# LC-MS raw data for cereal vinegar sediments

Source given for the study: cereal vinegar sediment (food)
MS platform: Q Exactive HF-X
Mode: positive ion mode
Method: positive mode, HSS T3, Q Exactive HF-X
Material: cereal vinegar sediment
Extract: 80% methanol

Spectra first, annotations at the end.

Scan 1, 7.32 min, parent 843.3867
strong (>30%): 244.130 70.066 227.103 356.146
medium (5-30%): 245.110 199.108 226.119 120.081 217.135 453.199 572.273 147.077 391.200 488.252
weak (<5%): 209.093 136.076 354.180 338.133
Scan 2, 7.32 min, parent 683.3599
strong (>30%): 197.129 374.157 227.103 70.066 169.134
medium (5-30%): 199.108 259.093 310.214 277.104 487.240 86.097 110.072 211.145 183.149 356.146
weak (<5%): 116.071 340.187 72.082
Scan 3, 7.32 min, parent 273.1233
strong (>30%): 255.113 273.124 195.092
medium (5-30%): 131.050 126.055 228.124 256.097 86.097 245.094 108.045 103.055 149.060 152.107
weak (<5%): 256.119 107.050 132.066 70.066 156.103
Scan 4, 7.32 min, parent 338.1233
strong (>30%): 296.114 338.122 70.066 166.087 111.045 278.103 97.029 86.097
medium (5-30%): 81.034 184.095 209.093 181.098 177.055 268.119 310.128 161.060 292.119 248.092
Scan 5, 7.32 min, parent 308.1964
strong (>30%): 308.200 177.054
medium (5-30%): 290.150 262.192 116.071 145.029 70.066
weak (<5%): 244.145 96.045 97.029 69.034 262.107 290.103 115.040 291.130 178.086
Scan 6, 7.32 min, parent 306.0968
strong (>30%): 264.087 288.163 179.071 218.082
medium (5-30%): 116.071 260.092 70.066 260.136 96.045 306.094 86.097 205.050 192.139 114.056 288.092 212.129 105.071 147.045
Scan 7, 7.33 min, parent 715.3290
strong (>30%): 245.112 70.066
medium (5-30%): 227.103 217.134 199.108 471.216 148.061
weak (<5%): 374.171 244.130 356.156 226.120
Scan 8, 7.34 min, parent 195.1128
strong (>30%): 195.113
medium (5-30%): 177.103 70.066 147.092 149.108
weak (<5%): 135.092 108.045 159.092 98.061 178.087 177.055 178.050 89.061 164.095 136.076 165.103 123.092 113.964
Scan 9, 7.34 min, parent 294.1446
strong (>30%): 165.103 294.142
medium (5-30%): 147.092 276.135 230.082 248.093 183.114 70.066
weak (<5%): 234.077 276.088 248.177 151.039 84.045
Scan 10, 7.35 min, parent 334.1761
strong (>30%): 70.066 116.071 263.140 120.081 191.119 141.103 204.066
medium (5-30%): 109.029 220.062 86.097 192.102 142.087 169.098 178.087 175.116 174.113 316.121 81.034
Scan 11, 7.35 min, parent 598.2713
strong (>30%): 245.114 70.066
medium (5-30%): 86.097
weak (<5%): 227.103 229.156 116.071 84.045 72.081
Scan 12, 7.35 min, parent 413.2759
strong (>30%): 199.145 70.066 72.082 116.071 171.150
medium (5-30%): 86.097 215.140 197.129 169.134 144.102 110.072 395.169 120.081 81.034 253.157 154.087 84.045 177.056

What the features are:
1 (843.3867): C39H55N8O13+; most likely C39H54N8O13 as [M+H]+. No structure assigned.
Peaks:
- 70.066 C4H8N+
- 120.081 C8H10N+
- 136.076 C8H10NO+
- 147.077 C5H11N2O3+
- 199.108 C9H15N2O3+
- 209.093 C10H13N2O3+
- 217.135 C13H17N2O+
- 226.119 C10H16N3O3+
- 227.103 C10H15N2O4+
- 244.130 C10H18N3O4+
- 245.110 C5H17N4O7+
2 (683.3599): C31H51N6O11+; most likely C31H50N6O11 as [M+H]+. No structure assigned. Class: Polypeptides.
Peaks:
- 70.066 C4H8N+
- 86.097 C5H12N+
- 110.072 C5H8N3+
- 116.071 C5H10NO2+
- 169.134 C9H17N2O+
- 197.129 C10H17N2O2+
- 199.108 C9H15N2O3+
- 211.145 C11H19N2O2+
- 227.103 C10H15N2O4+
- 259.093 C10H15N2O6+
- 277.104 C10H17N2O7+
- 310.214 C16H28N3O3+
- 340.187 C16H26N3O5+
- 487.240 C16H35N6O11+ loss of C15H16
3 (273.1233): Composition C15H17N2O3+; not identified further.
Peaks:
- 86.097 C5H12N+ loss of C10H5NO3
- 103.055 C8H7+ loss of C7H10N2O3
- 107.050 C7H7O+ loss of C8H10N2O2
- 108.045 C6H6NO+ loss of C9H11NO2
- 126.055 C6H8NO2+ loss of C9H9NO
- 131.050 C9H7O+ loss of C6H10N2O2
- 132.066 C5H10NO3+ loss of C10H7N
- 149.060 C9H9O2+ loss of C6H8N2O
- 152.107 C9H14NO+ loss of C6H3NO2
- 195.092 C13H11N2+ loss of C2H6O3
- 245.094 C13H13N2O3+ loss of C2H4
- 255.113 C15H15N2O2+ loss of H2O
- 273.124 C15H17N2O3+ precursor
4 (338.1233): Composition C16H20NO7+; not identified further.
Peaks:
- 70.066 C4H8N+
- 81.034 C5H5O+
- 86.097 C5H12N+
- 97.029 C5H5O2+
- 111.045 C6H7O2+
- 161.060 C10H9O2+ loss of C6H11NO5
- 166.087 C9H12NO2+ loss of C7H8O5
- 177.055 C10H9O3+ loss of C6H11NO4
- 248.092 C13H14NO4+ loss of C3H6O3
- 268.119 C13H18NO5+ loss of C3H2O2
- 278.103 C14H16NO5+ loss of C2H4O2
- 292.119 C15H18NO5+ loss of CH2O2
- 296.114 C14H18NO6+ loss of C2H2O
- 338.122 C16H20NO7+ precursor
5 (308.1964): Ion formula probably C16H26N3O3+.
Peaks:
- 69.034 C4H5O+
- 70.066 C4H8N+
- 96.045 C5H6NO+
- 97.029 C5H5O2+
- 116.071 C5H10NO2+ loss of C11H16N2O
- 145.029 C9H5O2+ loss of C7H21N3O
- 177.054 C8H7N3O2+•
- 244.145 C14H18N3O+ loss of C2H8O2
- 308.200 C16H26N3O3+ precursor
6 (306.0968): Composition C15H16NO6+; not identified further.
Peaks:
- 70.066 C4H8N+
- 96.045 C5H6NO+
- 105.071 C8H9+
- 114.056 C5H8NO2+ loss of C10H8O4
- 116.071 C5H10NO2+ loss of C10H6O4
- 147.045 C9H7O2+ loss of C6H9NO4
- 179.071 C10H11O3+ loss of C5H5NO3
- 205.050 C11H9O4+ loss of C4H7NO2
- 218.082 C12H12NO3+ loss of C3H4O3
- 260.092 C14H14NO4+ loss of CH2O2
- 264.087 C13H14NO5+ loss of C2H2O
7 (715.3290): Unassigned.
8 (195.1128): Composition C10H15N2O2+; not identified further.
Peaks:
- 70.066 C4H8N+ loss of C6H7NO2
- 98.061 C5H8NO+ loss of C5H7NO
- 108.045 C6H6NO+ loss of C4H9NO
- 135.092 C8H11N2+ loss of C2H4O2
- 136.076 C8H10NO+ loss of C2H5NO
- 147.092 C9H11N2+ loss of CH4O2
- 149.108 C9H13N2+ loss of CH2O2
- 159.092 C10H11N2+ loss of 2 H2O
- 165.103 C9H13N2O+ loss of CH2O
- 177.103 C10H13N2O+ loss of H2O
- 178.087 C10H12NO2+ loss of NH3
- 195.113 C10H15N2O2+ precursor
9 (294.1446): C14H20N3O4+; most likely C14H19N3O4 as [M+H]+. No structure assigned. Class: Carboxylic acids and derivatives.
Peaks:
- 70.066 C4H8N+
- 147.092 C9H11N2+ loss of C5H9NO4
- 165.103 C9H13N2O+ loss of C5H7NO3
- 183.114 C9H15N2O2+ loss of C5H5NO2
- 230.082 C13H12NO3+ loss of CH8N2O
- 234.077 C12H12NO4+ loss of C2H8N2
- 248.093 C13H14NO4+ loss of CH6N2
- 276.135 C14H18N3O3+ loss of H2O
10 (334.1761): Unassigned.
11 (598.2713): Composition C26H40N5O11+; not identified further. Class: Polypeptides.
Peaks:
- 70.066 C4H8N+
- 86.097 C5H12N+
- 227.103 C10H15N2O4+
- 229.156 C11H21N2O3+
- 245.114 C10H17N2O5+
12 (413.2759): C20H37N4O5+; most likely C20H36N4O5 as [M+H]+. No structure assigned.
Peaks:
- 70.066 C4H8N+
- 72.082 C4H10N+
- 81.034 C5H5O+
- 84.045 C4H6NO+
- 86.097 C5H12N+
- 110.072 C5H8N3+
- 116.071 C5H10NO2+
- 120.081 C8H10N+
- 144.102 C7H14NO2+
- 154.087 C8H12NO2+
- 169.134 C9H17N2O+
- 171.150 C9H19N2O+
- 177.056 C10H9O3+
- 197.129 C10H17N2O2+
- 199.145 C10H19N2O2+
- 215.140 C10H19N2O3+ loss of C10H18N2O2
